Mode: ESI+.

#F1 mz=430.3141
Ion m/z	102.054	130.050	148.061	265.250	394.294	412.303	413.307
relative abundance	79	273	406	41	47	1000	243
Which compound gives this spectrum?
C23H44NO6+; most likely C23H43NO6 as [M+H]+. No structure assigned. Estimated probability 0.99. It comes off at 337 s.
Peaks:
- 102.054 C4H8NO2+
- 130.050 C5H8NO3+
- 148.061 C5H10NO4+
- 265.250 C18H33O+
- 394.294 C23H40NO4+ (loss of 2 H2O)
- 412.303 C23H42NO5+ (loss of H2O)
Candidates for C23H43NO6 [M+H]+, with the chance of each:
- 2-(12-hydroxyoctadecanoylamino)pentanedioic acid, CCCCCCC(O)CCCCCCCCCCC(=O)NC(CCC(=O)O)C(=O)O (30%)
- 3-hydroxyoctadecanoyl glutamic acid, CCCCCCCCCCCCCCCC(O)CC(=O)NC(CCC(=O)O)C(=O)O (in silico) (9%)
- not listed (61%)

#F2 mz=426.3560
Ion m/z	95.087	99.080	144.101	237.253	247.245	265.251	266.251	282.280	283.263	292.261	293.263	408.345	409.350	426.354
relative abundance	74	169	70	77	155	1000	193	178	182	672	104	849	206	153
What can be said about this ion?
Ion formula C25H48NO4+; adduct and structure open. Likely class: Fatty Acyls. Estimated probability 0.99. It comes off at 458 s.
Peaks:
- 95.087 C7H11+
- 99.080 C6H11O+
- 144.101 C7H14NO2+
- 247.245 C18H31+
- 265.251 C18H33O+
- 282.280 C18H36NO+
- 283.263 C18H35O2+
- 292.261 C19H34NO+
- 408.345 C25H46NO3+ (loss of H2O)
- 426.354 C25H48NO4+ (precursor)

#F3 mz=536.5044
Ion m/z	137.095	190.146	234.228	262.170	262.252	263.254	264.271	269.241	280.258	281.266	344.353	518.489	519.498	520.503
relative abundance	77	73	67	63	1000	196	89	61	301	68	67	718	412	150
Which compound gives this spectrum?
C34H66NO3+; most likely C34H65NO3 as [M+H]+. No structure assigned. Estimated probability 0.93. It comes off at 563 s.
Peaks:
- 137.095 C9H13O+
- 190.146 C9H20NO3+
- 262.252 C18H32N+
- 264.271 C18H34N+
- 344.353 C21H46NO2+
- 518.489 C34H64NO2+ (loss of H2O)

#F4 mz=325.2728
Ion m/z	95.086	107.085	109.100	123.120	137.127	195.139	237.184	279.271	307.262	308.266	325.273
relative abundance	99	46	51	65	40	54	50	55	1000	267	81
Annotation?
C20H37O3+; most likely C20H36O3 as [M+H]+. No structure assigned. Estimated probability 0.74. It comes off at 417 s.
Peaks:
- 95.086 C7H11+
- 107.085 C8H11+
- 109.100 C8H13+
- 195.139 C12H19O2+
- 237.184 C15H25O2+ (loss of C5H12O)
- 279.271 C19H35O+ (loss of CH2O2)
- 307.262 C20H35O2+ (loss of H2O)
- 325.273 C20H37O3+ (precursor)

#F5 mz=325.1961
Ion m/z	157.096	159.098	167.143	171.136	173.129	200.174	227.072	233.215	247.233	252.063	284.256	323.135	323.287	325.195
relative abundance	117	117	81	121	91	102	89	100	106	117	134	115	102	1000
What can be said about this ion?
No confident match or formula. It comes off at 478 s.

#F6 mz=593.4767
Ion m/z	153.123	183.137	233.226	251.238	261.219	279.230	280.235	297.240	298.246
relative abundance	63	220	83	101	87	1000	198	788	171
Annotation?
Ion formula C36H65O6+; adduct and structure open. Estimated probability 1.00. It comes off at 385 s.
Peaks:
- 183.137 C11H19O2+
- 233.226 C17H29+
- 251.238 C17H31O+
- 261.219 C18H29O+
- 279.230 C18H31O2+
- 297.240 C18H33O3+

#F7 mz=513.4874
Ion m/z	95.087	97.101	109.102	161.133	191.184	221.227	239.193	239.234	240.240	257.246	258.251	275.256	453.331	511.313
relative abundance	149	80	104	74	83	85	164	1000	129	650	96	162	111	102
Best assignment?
Ion formula C32H65O4+; adduct and structure open. Estimated probability 0.96. It comes off at 458 s.
Peaks:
- 95.087 C7H11+
- 97.101 C7H13+
- 109.102 C8H13+
- 161.133 C12H17+
- 221.227 C16H29+
- 239.234 C16H31O+
- 257.246 C16H33O2+
- 275.256 C16H35O3+

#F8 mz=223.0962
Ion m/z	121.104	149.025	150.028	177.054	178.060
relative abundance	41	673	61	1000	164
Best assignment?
C12H14O4, seen as [M+H]+; assigned to Diethyl phthalate, CCOC(=O)c1ccccc1C(=O)OCC. Estimated probability 0.95. It comes off at 281 s.
Peaks:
- 149.025 C8H5O3+ (loss of C4H10O)
- 177.054 C10H9O3+ (loss of C2H6O)
Candidates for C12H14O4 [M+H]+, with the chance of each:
- Diethyl phthalate, CCOC(=O)c1ccccc1C(=O)OCC (95%)
- not listed (5%)

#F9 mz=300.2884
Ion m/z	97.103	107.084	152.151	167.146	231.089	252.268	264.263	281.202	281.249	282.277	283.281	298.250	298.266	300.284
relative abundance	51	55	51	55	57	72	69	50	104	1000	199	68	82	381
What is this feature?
C18H38NO2+; most likely C18H37NO2 as [M+H]+. No structure assigned. Estimated probability 0.90. It comes off at 331 s.
Peaks:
- 97.103 C7H13+
- 107.084 C8H11+
- 252.268 C17H34N+ (loss of CH4O2)
- 282.277 C18H36NO+ (loss of H2O)

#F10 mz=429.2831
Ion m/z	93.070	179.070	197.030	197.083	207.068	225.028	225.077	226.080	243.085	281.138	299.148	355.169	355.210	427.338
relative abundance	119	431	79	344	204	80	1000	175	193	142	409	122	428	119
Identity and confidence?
C23H41O7+; most likely C23H40O7 as [M+H]+. No structure assigned. Estimated probability 0.90. It comes off at 427 s.
Peaks:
- 93.070 C7H9+
- 179.070 C10H11O3+
- 197.083 C10H13O4+
- 225.077 C11H13O5+
- 243.085 C11H15O6+
- 299.148 C15H23O6+
- 355.210 C19H31O6+ (loss of C4H10O)

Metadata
Organism or sample type: Homo sapiens
MS platform: maXis
Extract: 80% methanol
Treatment: decomposition of donor body outdoors
Material: skin swab
Method: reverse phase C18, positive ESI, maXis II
Clinical group: deceased
Dataset: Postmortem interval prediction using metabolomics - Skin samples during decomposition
